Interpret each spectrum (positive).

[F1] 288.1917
214.163: 32
213.160: 4 <C11H21N2O2+ (C2H5NO2 lost)>
199.124: 4
190.127: 18
189.123: 10 <C8H17N2O3+ (C5H9NO lost)>
186.169: 59
185.165: 20 <C10H21N2O+>
183.810: 2
175.119: 2
130.087: 3
127.039: 3
113.024: 8 <C5H5O3+>
105.070: 100 <C8H9+>
87.100: 46
86.097: 83 <C5H12N+>
84.081: 5 <C5H10N+>
79.055: 3
73.085: 32
72.082: 89 <C4H10N+>
70.066: 5 <C4H8N+>
-> Ion C13H26N3O4+, likely [M+H]+ of C13H25N3O4; structure open. Estimated probability 0.94. Eluted at 278 s.
Possible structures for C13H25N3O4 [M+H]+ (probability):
  Val-Ile-Gly, CCC(C)C(NC(=O)C(N)C(C)C)C(=O)NCC(=O)O (0.29)
  Val-Gly-Ile, CCC(C)C(NC(=O)CNC(=O)C(N)C(C)C)C(=O)O (0.09)
  Val-Leu-Gly, CC(C)CC(NC(=O)C(N)C(C)C)C(=O)NCC(=O)O (0.08)
  Ile-Val-Gly, CCC(C)C(N)C(=O)NC(C(=O)NCC(=O)O)C(C)C (0.08)
  other (0.46)

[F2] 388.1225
388.121: 100 <C14H23NNaO10+ precursor>
226.069: 38 <C8H13NNaO5+>
194.851: 3
186.124: 4
182.079: 62 <C7H13NNaO3+>
164.068: 29 <C7H11NNaO2+>
156.841: 3
89.008: 2
86.097: 7 <C5H12N+>
84.081: 3 <C5H10N+>
72.081: 6 <C4H10N+>
71.069: 3
70.066: 11 <C4H8N+>
-> Ion C14H23NNaO10+, likely [M+Na]+ of C14H23NO10; structure open. Estimated probability 0.91. Eluted at 285 s.

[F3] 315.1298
315.132: 2 <C12H19N4O6+ precursor>
297.119: 18 <C12H17N4O5+ (H2O lost)>
267.043: 3
235.017: 3
215.114: 5 <C8H15N4O3+>
207.022: 8
198.088: 5 <C8H12N3O3+>
180.077: 3
172.060: 100 <C7H10NO4+>
154.050: 80 <C7H8NO3+>
144.077: 8 <C5H10N3O2+>
130.050: 10 <C5H8NO3+>
127.050: 9 <C5H7N2O2+>
126.055: 12 <C6H8NO2+>
115.050: 5 <C4H7N2O2+>
113.071: 2
112.040: 3
101.024: 12 <C4H5O3+>
100.040: 8 <C4H6NO2+>
72.045: 9 <C3H6NO+>
-> Ion C12H19N4O6+, likely [M+H]+ of C12H18N4O6; structure open. Estimated probability 0.89. Eluted at 299 s.

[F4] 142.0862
142.086: 100 <C7H12NO2+ precursor>
125.060: 2
124.076: 18 <C7H10NO+ (H2O lost)>
124.040: 4
114.092: 10 <C6H12NO+ (CO lost)>
114.075: 4
114.056: 2
112.076: 2 <C6H10NO+ (CH2O lost)>
100.076: 8 <C5H10NO+ (C2H2O lost)>
99.069: 2
96.081: 6 <C6H10N+ (CH2O2 lost)>
96.045: 5 <C5H6NO+ (C2H6O lost)>
86.061: 5 <C4H8NO+ (C3H4O lost)>
84.045: 2
82.066: 2 <C5H8N+ (C2H4O2 lost)>
81.070: 2 <C6H9+ (CH3NO2 lost)>
78.011: 7
74.061: 2 <C3H8NO+ (C4H4O lost)>
72.081: 53 <C4H10N+ (C3H2O2 lost)>
72.045: 1
71.069: 2
70.066: 3 <C4H8N+ (C3H4O2 lost)>
-> Composition C7H12NO2+; not identified further. Estimated probability 0.99. Eluted at 304 s.

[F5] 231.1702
231.170: 5 <C11H23N2O3+ precursor>
185.165: 3
132.102: 7 <C6H14NO2+ (C5H9NO lost)>
128.107: 3
126.055: 11 <C6H8NO2+>
86.097: 15 <C5H12N+>
84.045: 7 <C4H6NO+>
72.081: 100 <C4H10N+>
-> Ion C11H23N2O3+, likely [M+H]+ of C11H22N2O3; structure open. Estimated probability 0.99. Eluted at 304 s.

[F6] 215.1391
215.139: 12 <C10H19N2O3+ precursor>
197.094: 4
187.145: 4
183.076: 2
169.097: 7 <C8H13N2O2+ (C2H6O lost)>
169.061: 9
144.076: 4
142.123: 6 <C8H16NO+ (C2H3NO2 lost)>
141.103: 2
125.071: 2
116.071: 100 <C5H10NO2+ (C5H9NO lost)>
115.050: 2
114.055: 3
98.061: 4 <C5H8NO+>
86.097: 36 <C5H12N+>
84.081: 4 <C5H10N+>
84.045: 3
74.061: 3
72.081: 55 <C4H10N+>
70.066: 26 <C4H8N+>
70.029: 3
-> Composition C10H19N2O3+; not identified further. Class: Carboxylic acids and derivatives. Estimated probability 1.00. Eluted at 272 s.

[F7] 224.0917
224.092: 91 <C11H14NO4+ precursor>
206.118: 4
206.080: 8
196.097: 5 <C10H14NO3+ (CO lost)>
195.077: 3
189.128: 3
178.086: 6 <C10H12NO2+ (CH2O2 lost)>
165.054: 3
164.071: 100 <C9H10NO2+ (C2H4O2 lost)>
146.060: 5 <C9H8NO+ (C2H6O3 lost)>
140.034: 2
136.076: 14 <C8H10NO+ (C3H4O3 lost)>
134.059: 2
128.071: 2
125.071: 4
122.061: 3
108.081: 2
98.061: 12 <C5H8NO+>
97.029: 2
70.066: 6 <C4H8N+>
-> Ion C11H14NO4+, likely [M+H]+ of C11H13NO4; structure open. Estimated probability 0.72. Eluted at 292 s.

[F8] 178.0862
178.086: 99 <C10H12NO2+ precursor>
172.953: 7
163.063: 2
160.075: 4
151.061: 11
150.091: 100 <C9H12NO+ (CO lost)>
136.062: 5
135.067: 6
133.051: 40
132.081: 4 <C9H10N+ (CH2O2 lost)>
122.060: 48 <C7H8NO+ (C3H4O lost)>
119.049: 8 <C8H7O+ (C2H5NO lost)>
109.053: 34 <C6H7NO+•>
106.040: 3
105.070: 3
91.055: 5 <C7H7+ (C3H5NO2 lost)>
-> Composition C10H12NO2+; not identified further. Estimated probability 0.99. Eluted at 281 s.

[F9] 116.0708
116.071: 35 <C5H10NO2+ precursor>
98.061: 3
93.037: 43
75.027: 10
74.932: 9
74.061: 3
70.066: 100 <C4H8N+ (CH2O2 lost)>
-> Ion C5H10NO2+, likely [M+H]+ of C5H9NO2; structure open. Estimated probability 0.95. Eluted at 308 s.
Possible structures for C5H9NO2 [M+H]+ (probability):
  Proline, O=C(O)C1CCCN1 (0.36)
  2-(prop-1-enylamino)acetic acid, CC=CNCC(=O)O (0.11)
  2-iminopentanoic acid, CCCC(=N)C(=O)O (0.03)
  other (0.50)

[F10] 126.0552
126.055: 49 <C6H8NO2+ precursor>
120.981: 9
109.065: 2
108.045: 15 <C6H6NO+ (H2O lost)>
102.971: 11
98.060: 4 <C5H8NO+ (CO lost)>
84.960: 31
84.081: 7
84.045: 100 <C4H6NO+ (C2H2O lost)>
81.070: 3
81.034: 3
80.058: 3
80.050: 6 <C5H6N+ (CH2O2 lost)>
70.066: 2
-> Ion C6H8NO2+, likely [M+H]+ of C6H7NO2; structure open. Estimated probability 0.92. Eluted at 299 s.
Possible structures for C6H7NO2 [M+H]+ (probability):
  1-(3-hydroxy-1H-pyrrol-2-yl)ethanone, CC(=O)c1[nH]ccc1O (0.04)
  CC(=O)c1cc[nH]c1O (in silico) (0.04)
  1-(5-hydroxy-1H-pyrrol-2-yl)ethanone, CC(=O)c1ccc(O)[nH]1 (0.04)
  other (0.88)

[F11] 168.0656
155.058: 18 <C7H9NO3+•>
152.127: 16
152.070: 50
150.078: 61
148.079: 16
146.982: 28
142.086: 18
138.103: 45
128.071: 100
127.039: 17 <C6H7O3+ (C2H3N lost)>
124.076: 61 <C7H10NO+ (CO2 lost)>
114.055: 45 <C5H8NO2+ (C3H2O lost)>
111.044: 84 <C6H7O2+ (C2H3NO lost)>
110.060: 46 <C6H8NO+ (C2H2O2 lost)>
100.076: 34
96.081: 19 <C6H10N+ (C2O3 lost)>
83.050: 17 <C5H7O+ (C3H3NO2 lost)>
82.066: 17 <C5H8N+ (C3H2O3 lost)>
79.055: 19 <C6H7+ (C2H3NO3 lost)>
72.045: 20 <C3H6NO+ (C5H4O2 lost)>
71.050: 33 <C4H7O+ (C4H3NO2 lost)>
70.066: 23 <C4H8N+ (C4H2O3 lost)>
-> Composition C8H10NO3+; not identified further. Estimated probability 0.99. Eluted at 271 s.

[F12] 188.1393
188.139: 100 <C8H18N3O2+ precursor>
170.081: 7
160.097: 4
157.097: 3
142.086: 5 <C7H12NO2+ (CH6N2 lost)>
139.086: 5 <C7H11N2O+ (CH7NO lost)>
132.102: 22 <C6H14NO2+ (C2H4N2 lost)>
128.071: 82 <C6H10NO2+ (C2H8N2 lost)>
124.076: 3
115.076: 8 <C6H11O2+ (C2H7N3 lost)>
114.092: 22 <C6H12NO+ (C2H6N2O lost)>
100.076: 6 <C5H10NO+ (C3H8N2O lost)>
97.065: 3
96.081: 9 <C6H10N+ (C2H8N2O2 lost)>
90.055: 10 <C3H8NO2+ (C5H10N2 lost)>
85.040: 2
82.066: 2
79.055: 2
72.045: 5 <C3H6NO+>
71.050: 22 <C4H7O+>
-> Composition C8H18N3O2+; not identified further. Estimated probability 1.00. Eluted at 273 s.

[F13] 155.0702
155.070: 19 <C8H11O3+ precursor>
137.071: 6
137.060: 20 <C8H9O2+ (H2O lost)>
131.974: 2
127.087: 2
127.039: 13 <C6H7O3+ (C2H4 lost)>
119.049: 8 <C8H7O+ (2 H2O lost)>
113.964: 3
111.056: 2
109.065: 67 <C7H9O+ (CH2O2 lost)>
99.044: 2
95.050: 45 <C6H7O+ (C2H4O2 lost)>
91.055: 100 <C7H7+ (CH2O2 + H2O lost)>
85.065: 3
81.070: 43 <C6H9+ (C2H2O3 lost)>
79.055: 9 <C6H7+ (C2H4O3 lost)>
72.938: 3
70.066: 3
-> Ion C8H11O3+, likely [M+H]+ of C8H10O3; structure open. Estimated probability 0.86. Eluted at 272 s.

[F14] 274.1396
274.139: 8 <C11H20N3O5+ precursor>
256.130: 5 <C11H18N3O4+ (H2O lost)>
197.092: 3
185.092: 3
175.107: 2
171.113: 5 <C8H15N2O2+>
161.092: 64 <C6H13N2O3+>
144.066: 39 <C6H10NO3+>
143.118: 8 <C7H15N2O+>
143.081: 17 <C6H11N2O2+>
131.082: 16 <C5H11N2O2+>
130.050: 7 <C5H8NO3+>
125.071: 3
115.087: 26 <C5H11N2O+>
114.055: 100 <C5H8NO2+>
104.071: 4
102.055: 3
101.071: 7 <C4H9N2O+>
98.060: 47 <C5H8NO+>
84.045: 17 <C4H6NO+>
72.081: 12 <C4H10N+>
72.045: 25 <C3H6NO+>
-> Ion C11H20N3O5+, likely [M+H]+ of C11H19N3O5; structure open. Estimated probability 0.99. Eluted at 287 s.
Possible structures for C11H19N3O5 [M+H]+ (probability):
  CNC(=O)CCC(NC(=O)CCNC(C)=O)C(=O)O (in silico) (0.13)
  CC(=O)NC(C)C(=O)NC(C)C(=O)NC(C)C(=O)O (0.12)
  other (0.75)

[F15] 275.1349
275.135: 4 <C10H19N4O5+ precursor>
244.093: 12 <C9H14N3O5+ (CH5N lost)>
218.113: 16 <C8H16N3O4+ (C2H3NO lost)>
201.087: 4 <C8H13N2O4+ (C2H6N2O lost)>
200.103: 13 <C8H14N3O3+ (C2H5NO2 lost)>
172.108: 3
171.076: 4 <C7H11N2O3+>
162.087: 16 <C5H12N3O3+>
154.097: 6 <C7H12N3O+>
142.050: 11 <C6H8NO3+>
141.066: 15 <C6H9N2O2+>
138.055: 2
131.045: 3
114.055: 100 <C5H8NO2+>
113.071: 3
105.066: 29 <C3H9N2O2+>
96.045: 2
95.061: 3
88.040: 10 <C3H6NO2+>
86.097: 2
85.040: 2
72.045: 19 <C3H6NO+>
-> Ion C10H19N4O5+, likely [M+H]+ of C10H18N4O5; structure open. Estimated probability 0.99. Eluted at 271 s.

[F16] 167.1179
167.118: 100 <C9H15N2O+ precursor>
149.107: 18 <C9H13N2+ (H2O lost)>
149.071: 3
149.060: 7
143.927: 11
139.087: 3 <C7H11N2O+ (C2H4 lost)>
135.044: 4
131.975: 2
125.917: 3
125.107: 11 <C7H13N2+ (C2H2O lost)>
124.063: 5 <C6H8N2O+•>
124.051: 2
121.084: 10
121.076: 2 <C7H9N2+ (C2H6O lost)>
121.065: 5 <C8H9O+ (CH6N2 lost)>
113.964: 3
107.906: 7
107.086: 2 <C8H11+ (CH4N2O lost)>
107.050: 7 <C7H7O+ (C2H8N2 lost)>
95.050: 2 <C6H7O+ (C3H8N2 lost)>
84.960: 2
79.055: 5 <C6H7+ (C3H8N2O lost)>
-> Ion C9H15N2O+, likely [M+H]+ of C9H14N2O; structure open. Estimated probability 0.96. Eluted at 290 s.
Possible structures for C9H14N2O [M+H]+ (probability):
  1-[2-(2-methylpropyl)-1H-imidazol-5-yl]ethanone, CC(=O)c1cnc(CC(C)C)[nH]1 (0.10)
  CCCCc1ncc(C(C)=O)[nH]1 (in silico) (0.10)
  1-[5-(2-methylpropyl)-1H-pyrazol-3-yl]ethanone, CC(=O)c1cc(CC(C)C)[nH]n1 (0.04)
  other (0.76)

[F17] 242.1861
242.186: 72 <C12H24N3O2+ precursor>
225.160: 100 <C12H21N2O2+ (NH3 lost)>
214.119: 3
210.087: 9
197.165: 26 <C11H21N2O+ (CH3NO lost)>
180.139: 2
169.097: 5 <C8H13N2O2+ (C4H11N lost)>
164.082: 4
152.143: 9 <C10H18N+ (C2H6N2O2 lost)>
141.102: 32 <C7H13N2O+>
129.102: 6 <C6H13N2O+>
113.108: 13 <C6H13N2+>
113.035: 5 <C4H5N2O2+>
112.076: 12 <C6H10NO+>
96.081: 4 <C6H10N+>
86.097: 23 <C5H12N+>
85.040: 11 <C3H5N2O+>
84.081: 25 <C5H10N+>
-> Ion C12H24N3O2+, likely [M+H]+ of C12H23N3O2; structure open. Estimated probability 0.73. Eluted at 274 s.
Possible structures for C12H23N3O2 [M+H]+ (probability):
  3-(4-aminobutyl)-6-(2-methylpropyl)piperazine-2,5-dione, CC(C)CC1NC(=O)C(CCCCN)NC1=O (0.40)
  3-(4-aminobutyl)-6-[(2S)-butan-2-yl]piperazine-2,5-dione, CCC(C)C1NC(=O)C(CCCCN)NC1=O (in silico) (0.10)
  other (0.50)

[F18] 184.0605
168.066: 23
168.054: 4
144.066: 76
140.071: 10 <C7H10NO2+ (CO2 lost)>
138.055: 95 <C7H8NO2+ (CH2O2 lost)>
127.040: 5
126.055: 100 <C6H8NO2+ (C2H2O2 lost)>
124.040: 23 <C6H6NO2+ (C2H4O2 lost)>
114.055: 15 <C5H8NO2+ (C3H2O2 lost)>
109.029: 9 <C6H5O2+ (C2H5NO2 lost)>
108.045: 5 <C6H6NO+ (C2H4O3 lost)>
99.045: 4
98.060: 29 <C5H8NO+ (C3H2O3 lost)>
97.029: 7 <C5H5O2+ (C3H5NO2 lost)>
96.045: 26 <C5H6NO+ (C3H4O3 lost)>
87.100: 7
86.097: 6
85.029: 4
84.045: 22 <C4H6NO+>
81.034: 6 <C5H5O+>
80.050: 6 <C5H6N+>
70.066: 6 <C4H8N+>
-> Composition C8H10NO4+; not identified further. Estimated probability 0.99. Eluted at 270 s.

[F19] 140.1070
140.107: 84 <C8H14NO+ precursor>
123.081: 38 <C8H11O+ (NH3 lost)>
123.008: 31
122.096: 5 <C8H12N+ (H2O lost)>
122.060: 12
116.966: 21
112.076: 57 <C6H10NO+ (C2H4 lost)>
112.040: 9
98.097: 14 <C6H12N+ (C2H2O lost)>
98.060: 14 <C5H8NO+ (C3H6 lost)>
97.102: 18 <C7H13+ (HNCO lost)>
95.086: 100 <C7H11+ (CH3NO lost)>
95.013: 9
94.066: 11 <C6H8N+ (C2H6O lost)>
93.070: 5 <C7H9+ (CH5NO lost)>
84.081: 12 <C5H10N+ (C3H4O lost)>
84.045: 13 <C4H6NO+ (C4H8 lost)>
81.070: 25 <C6H9+ (C2H5NO lost)>
81.034: 11 <C5H5O+ (C3H9N lost)>
80.050: 6 <C5H6N+ (C3H8O lost)>
72.081: 16 <C4H10N+ (C4H4O lost)>
70.066: 34 <C4H8N+ (C4H6O lost)>
-> Composition C8H14NO+; not identified further. Estimated probability 1.00. Eluted at 308 s.

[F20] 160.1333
160.133: 69 <C8H18NO2+ precursor>
142.123: 50 <C8H16NO+ (H2O lost)>
142.086: 9
132.081: 10
130.123: 100 <C7H16NO+ (CH2O lost)>
130.065: 9
125.096: 13 <C8H13O+ (H2O + NH3 lost)>
124.076: 26
118.065: 25
114.128: 24 <C7H16N+ (CH2O2 lost)>
114.055: 28
113.096: 12 <C7H13O+ (CH5NO lost)>
107.086: 9 <C8H11+ (2 H2O + NH3 lost)>
100.076: 10 <C5H10NO+ (C3H8O lost)>
95.086: 16 <C7H11+ (CH7NO2 lost)>
86.061: 41 <C4H8NO+ (C4H10O lost)>
83.086: 12 <C6H11+ (C2H7NO2 lost)>
81.070: 62 <C6H9+ (C2H9NO2 lost)>
80.050: 8 <C5H6N+ (C3H12O2 lost)>
79.055: 8 <C6H7+ (C2H11NO2 lost)>
71.086: 8 <C5H11+ (C3H7NO2 lost)>
71.050: 25 <C4H7O+ (C4H11NO lost)>
-> Composition C8H18NO2+; not identified further. Estimated probability 1.00. Eluted at 298 s.

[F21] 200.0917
200.092: 100 <C9H14NO4+ precursor>
182.101: 18
182.082: 30 <C9H12NO3+ (H2O lost)>
172.028: 22
164.016: 12
158.961: 12
158.081: 37 <C7H12NO3+ (C2H2O lost)>
154.086: 11 <C8H12NO2+ (CH2O2 lost)>
146.961: 27
141.066: 26
140.071: 24 <C7H10NO2+ (C2H4O2 lost)>
138.055: 21 <C7H8NO2+ (C2H6O2 lost)>
128.951: 26
128.071: 25 <C6H10NO2+ (C3H4O2 lost)>
122.060: 12 <C7H8NO+ (C2H6O3 lost)>
115.039: 18 <C5H7O3+ (C4H7NO lost)>
112.076: 11 <C6H10NO+ (C3H4O3 lost)>
112.039: 13 <C5H6NO2+ (C4H8O2 lost)>
110.060: 14 <C6H8NO+ (C3H6O3 lost)>
98.060: 22 <C5H8NO+>
86.061: 16 <C4H8NO+>
86.006: 16
-> Composition C9H14NO4+; not identified further. Estimated probability 1.00. Eluted at 287 s.

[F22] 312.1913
312.193: 33 <C15H26N3O4+ precursor>
215.139: 49 <C10H19N2O3+ (C5H7NO lost)>
213.124: 17 <C10H17N2O3+ (C5H9NO lost)>
197.129: 6 <C10H17N2O2+>
195.114: 3
169.134: 7 <C9H17N2O+>
126.056: 3
116.071: 6 <C5H10NO2+>
98.060: 8 <C5H8NO+>
86.065: 3
80.974: 2
72.082: 5 <C4H10N+>
70.066: 100 <C4H8N+>
-> Ion C15H26N3O4+, likely [M+H]+ of C15H25N3O4; structure open. Estimated probability 1.00. Eluted at 306 s.
Possible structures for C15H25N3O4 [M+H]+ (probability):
  Pro-Pro-Val, CC(C)C(NC(=O)C1CCCN1C(=O)C1CCCN1)C(=O)O (0.39)
  Val-pro-pro, CC(C)C(N)C(=O)N1CCCC1C(=O)N1CCCC1C(=O)O (0.11)
  Pro-Val-Pro, CC(C)C(NC(=O)C1CCCN1)C(=O)N1CCCC1C(=O)O (0.07)
  other (0.43)

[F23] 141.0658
141.066: 60 <C6H9N2O2+ precursor>
123.056: 2
123.044: 5
113.071: 100 <C5H9N2O+ (CO lost)>
113.024: 3
100.076: 3
98.060: 2
97.029: 10 <C5H5O2+ (CH4N2 lost)>
96.089: 3
95.086: 5
95.061: 4 <C5H7N2+ (CH2O2 lost)>
95.050: 12
81.034: 4 <C5H5O+ (CH4N2O lost)>
72.045: 3
71.050: 2
70.066: 87 <C4H8N+ (C2HNO2 lost)>
-> Composition C6H9N2O2+; not identified further. Estimated probability 1.00. Eluted at 304 s.

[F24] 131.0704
131.069: 37 <C6H11O3+ precursor>
125.961: 37
113.060: 65 <C6H9O2+ (H2O lost)>
113.000: 7
108.959: 2
107.951: 20
103.055: 3
95.050: 100 <C6H7O+ (2 H2O lost)>
90.948: 4
89.940: 9
89.907: 9
85.065: 25 <C5H9O+ (CH2O2 lost)>
85.029: 4 <C4H5O2+ (C2H6O lost)>
72.938: 7
71.930: 22
71.050: 20 <C4H7O+ (C2H4O2 lost)>
-> Ion C6H11O3+, likely [M+H]+ of C6H10O3; structure open. Estimated probability 0.93. Eluted at 298 s.

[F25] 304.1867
304.188: 7 <C13H26N3O5+ precursor>
286.176: 4
242.186: 2
215.139: 31 <C10H19N2O3+ (C3H7NO2 lost)>
201.087: 3
197.128: 3
191.103: 40 <C7H15N2O4+>
187.144: 31 <C9H19N2O2+>
173.092: 7 <C7H13N2O3+>
169.134: 2
152.107: 4
142.123: 17 <C8H16NO+>
90.055: 2
86.097: 100 <C5H12N+>
74.061: 34 <C3H8NO+>
-> Ion C13H26N3O5+, likely [M+H]+ of C13H25N3O5; structure open. Estimated probability 0.96. Eluted at 277 s.
Possible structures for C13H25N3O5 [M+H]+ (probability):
  Ile-Thr-Ala, CCC(C)C(N)C(=O)NC(C(=O)NC(C)C(=O)O)C(C)O (0.45)
  Leu-Thr-Ala, CC(C)CC(N)C(=O)NC(C(=O)NC(C)C(=O)O)C(C)O (0.06)
  other (0.49)

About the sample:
Source: Streptomyces sp. 11-1-2
Mass spectrometer: Q Exactive
This injection: medium: yeast extract-malt extract-starch agar; material: agar culture ethyl acetate extract; strain: 11-1-2; genotype: wild type; time: 14 days
Title: Metabolomics of plant pathogen Streptomyces sp. 11-1-2
